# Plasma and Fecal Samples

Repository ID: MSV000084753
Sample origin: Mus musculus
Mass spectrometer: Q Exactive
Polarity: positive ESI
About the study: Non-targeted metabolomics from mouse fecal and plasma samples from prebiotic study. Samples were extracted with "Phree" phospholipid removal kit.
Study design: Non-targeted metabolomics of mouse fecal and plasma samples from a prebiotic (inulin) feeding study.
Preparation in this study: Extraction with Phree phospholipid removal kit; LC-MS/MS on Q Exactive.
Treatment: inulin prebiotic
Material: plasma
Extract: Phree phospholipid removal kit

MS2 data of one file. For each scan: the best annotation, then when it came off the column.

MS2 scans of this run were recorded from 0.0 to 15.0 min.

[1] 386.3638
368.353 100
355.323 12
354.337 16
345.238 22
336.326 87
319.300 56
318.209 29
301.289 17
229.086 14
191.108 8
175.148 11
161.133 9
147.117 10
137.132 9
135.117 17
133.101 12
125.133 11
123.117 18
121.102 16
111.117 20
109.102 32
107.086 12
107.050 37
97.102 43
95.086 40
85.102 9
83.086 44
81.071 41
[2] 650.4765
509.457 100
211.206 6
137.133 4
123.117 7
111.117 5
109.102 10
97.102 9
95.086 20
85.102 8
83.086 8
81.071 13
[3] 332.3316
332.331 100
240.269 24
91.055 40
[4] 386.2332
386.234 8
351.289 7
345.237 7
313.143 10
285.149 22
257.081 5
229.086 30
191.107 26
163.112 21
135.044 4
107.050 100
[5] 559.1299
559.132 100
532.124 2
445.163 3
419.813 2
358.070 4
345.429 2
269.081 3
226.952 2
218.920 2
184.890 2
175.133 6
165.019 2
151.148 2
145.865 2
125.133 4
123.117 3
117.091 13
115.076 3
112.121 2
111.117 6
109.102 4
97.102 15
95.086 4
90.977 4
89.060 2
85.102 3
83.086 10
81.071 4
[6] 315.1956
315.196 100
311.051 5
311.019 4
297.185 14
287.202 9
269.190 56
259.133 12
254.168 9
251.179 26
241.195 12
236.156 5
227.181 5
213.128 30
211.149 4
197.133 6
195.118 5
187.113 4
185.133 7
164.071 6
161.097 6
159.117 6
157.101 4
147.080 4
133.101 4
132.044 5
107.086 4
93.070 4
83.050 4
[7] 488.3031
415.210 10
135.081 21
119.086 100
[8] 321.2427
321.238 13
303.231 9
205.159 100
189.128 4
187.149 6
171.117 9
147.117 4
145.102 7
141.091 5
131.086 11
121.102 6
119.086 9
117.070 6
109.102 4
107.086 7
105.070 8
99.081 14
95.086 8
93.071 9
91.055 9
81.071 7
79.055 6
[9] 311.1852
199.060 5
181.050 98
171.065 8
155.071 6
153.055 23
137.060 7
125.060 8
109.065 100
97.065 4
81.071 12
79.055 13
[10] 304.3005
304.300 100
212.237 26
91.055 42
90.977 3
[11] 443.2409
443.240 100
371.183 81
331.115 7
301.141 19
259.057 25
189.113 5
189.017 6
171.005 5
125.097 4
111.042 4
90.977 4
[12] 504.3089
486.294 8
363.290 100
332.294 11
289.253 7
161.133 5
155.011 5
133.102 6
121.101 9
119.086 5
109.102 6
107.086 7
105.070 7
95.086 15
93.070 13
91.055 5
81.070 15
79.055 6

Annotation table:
1 (386.3638): Likely formula C23H47NO3 ([M+H]+, ion C23H48NO3+). Class: Fatty Acyls. RT 602 s.
Assigned peaks: 368.353 = C23H46NO2+ (loss of H2O); 355.323 = C22H43O3+ (loss of CH5N); 354.337 = C22H44NO2+ (loss of CH4O); 336.326 = C22H42NO+ (loss of CH6O2); 319.300 = C22H39O+ (loss of CH9NO2); 301.289 = C22H37+ (loss of CH11NO3); 175.148 = C13H19+; 161.133 = C12H17+; 147.117 = C11H15+; 137.132 = C10H17+; 135.117 = C10H15+; 133.101 = C10H13+; 125.133 = C9H17+; 123.117 = C9H15+; 121.102 = C9H13+; 111.117 = C8H15+; 109.102 = C8H13+; 107.086 = C8H11+; 107.050 = C7H7O+; 97.102 = C7H13+; 95.086 = C7H11+; 85.102 = C6H13+; 83.086 = C6H11+; 81.071 = C6H9+
2 (650.4765): [M+H]+ of PE 29:0, C34H68NO8P (rule-based lipid annotation). Only the total of carbons and double bonds is known. RT 620 s.
Assigned peaks: 509.457 = C32H61O4+; 211.206 = C14H27O+; 137.133 = C10H17+; 123.117 = C9H15+; 111.117 = C8H15+; 109.102 = C8H13+; 97.102 = C7H13+; 95.086 = C7H11+; 85.102 = C6H13+; 83.086 = C6H11+; 81.071 = C6H9+
3 (332.3316): Composition C23H42N+; not identified further. Class: Benzene and substituted derivatives. Estimated probability 1.00. RT 577 s.
Assigned peaks: 332.331 = precursor; 240.269 = C16H34N+ (loss of C7H8); 91.055 = C7H7+
4 (386.2332): Composition C23H32NO4+; not identified further. Class: Benzene and substituted derivatives. Estimated probability 0.99. RT 598 s.
Assigned peaks: 386.234 = precursor; 313.143 = C19H21O4+ (loss of C4H11N); 285.149 = C18H21O3+; 257.081 = C15H13O4+; 229.086 = C14H13O3+; 191.107 = C12H15O2+; 163.112 = C11H15O+; 135.044 = C8H7O2+; 107.050 = C7H7O+
5 (559.1299): Precursor ion composition C23H27O16+; no structure assigned. RT 627 s.
Assigned peaks: 559.132 = precursor; 358.070 = C18H14O8+•; 269.081 = C16H13O4+; 175.133 = C9H19O3+; 165.019 = C8H5O4+; 151.148 = C11H19+; 125.133 = C9H17+; 123.117 = C9H15+; 117.091 = C6H13O2+; 115.076 = C6H11O2+; 111.117 = C8H15+; 109.102 = C8H13+; 97.102 = C7H13+; 95.086 = C7H11+; 89.060 = C4H9O2+; 85.102 = C6H13+; 83.086 = C6H11+; 81.071 = C6H9+
6 (315.1956): Level 3: related to the [M+H]+ ion of 7-oxo-13-epi-pimara-8,15-dien-18-oic acid, C=CC1(C)CCC2=C(C1)C(=O)CC1C(C)(C(=O)O)CCCC21C, with -H2 (-2.0157 Da). That gives C20H26O3 ([M+H]+). The link is tentative. RT 446 s.
Assigned peaks: 315.196 = precursor; 297.185 = C20H25O2+ (loss of H2O); 269.190 = C19H25O+ (loss of CH2O2); 259.133 = C16H19O3+ (loss of C4H8); 251.179 = C19H23+ (loss of CH2O2 + H2O); 241.195 = C18H25+ (loss of C2H2O3); 227.181 = C17H23+ (loss of C3H4O3); 213.128 = C15H17O+; 211.149 = C16H19+; 197.133 = C15H17+; 195.118 = C15H15+; 187.113 = C13H15O+; 185.133 = C14H17+; 161.097 = C11H13O+; 159.117 = C12H15+; 157.101 = C12H13+; 147.080 = C10H11O+; 133.101 = C10H13+; 107.086 = C8H11+; 93.070 = C7H9+
7 (488.3031): Composition C28H42NO6+; not identified further. RT 499 s.
Assigned peaks: 135.081 = C9H11O+; 119.086 = C9H11+
8 (321.2427): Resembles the [M+H]+ spectrum of FA 18:3;O (m/z 295.2268); the precursor differs by +C2H2. So [M+H]+ of C20H32O3. The scaffold is a hypothesis. RT 580 s.
Assigned peaks: 205.159 = C14H21O+; 189.128 = C13H17O+; 187.149 = C14H19+; 171.117 = C13H15+; 147.117 = C11H15+; 145.102 = C11H13+; 141.091 = C8H13O2+; 131.086 = C10H11+; 121.102 = C9H13+; 119.086 = C9H11+; 117.070 = C9H9+; 109.102 = C8H13+; 107.086 = C8H11+; 105.070 = C8H9+; 99.081 = C6H11O+; 95.086 = C7H11+; 93.071 = C7H9+; 91.055 = C7H7+; 81.071 = C6H9+; 79.055 = C6H7+
9 (311.1852): Likely formula C17H26O5 ([M+H]+, ion C17H27O5+). Estimated probability 0.90. RT 613 s.
Assigned peaks: 199.060 = C9H11O5+; 181.050 = C9H9O4+; 171.065 = C8H11O4+; 155.071 = C8H11O3+; 153.055 = C8H9O3+; 137.060 = C8H9O2+; 125.060 = C7H9O2+; 109.065 = C7H9O+; 97.065 = C6H9O+; 81.071 = C6H9+; 79.055 = C6H7+
Candidates for C17H26O5 [M+H]+, with the chance of each: CC(C)COC(=O)C1=C(C(=O)OCC(C)C)C2(C)CCC1O2 (0.11); dibutyl 3-oxatricyclo[3.2.1.02,4]octane-6,7-dicarboxylate, CCCCOC(=O)C1C2CC(C3OC23)C1C(=O)OCCCC (0.05); other (0.84)
10 (304.3005): Composition C21H38N+; not identified further. Class: Benzene and substituted derivatives. RT 548 s.
Assigned peaks: 304.300 = precursor; 212.237 = C14H30N+ (loss of C7H8); 91.055 = C7H7+
11 (443.2409): Likely formula C24H36O6 ([M+Na]+, ion C24H36NaO6+). RT 600 s.
Assigned peaks: 443.240 = precursor; 371.183 = C20H28NaO5+ (loss of C4H8O); 331.115 = C16H20NaO6+; 301.141 = C16H22NaO4+; 259.057 = C12H12NaO5+; 189.113 = C9H17O4+; 189.017 = C8H6NaO4+; 125.097 = C8H13O+; 111.042 = C4H8NaO2+
12 (504.3089): Level 3: LPE 20:3 | C25H46NO7P | [M+H]+. RT 551 s.
Assigned peaks: 363.290 = C23H39O3+; 289.253 = C20H33O+; 161.133 = C12H17+; 155.011 = C3H8O5P+; 133.102 = C10H13+; 121.101 = C9H13+; 119.086 = C9H11+; 109.102 = C8H13+; 107.086 = C8H11+; 105.070 = C8H9+; 95.086 = C7H11+; 93.070 = C7H9+; 91.055 = C7H7+; 81.070 = C6H9+; 79.055 = C6H7+
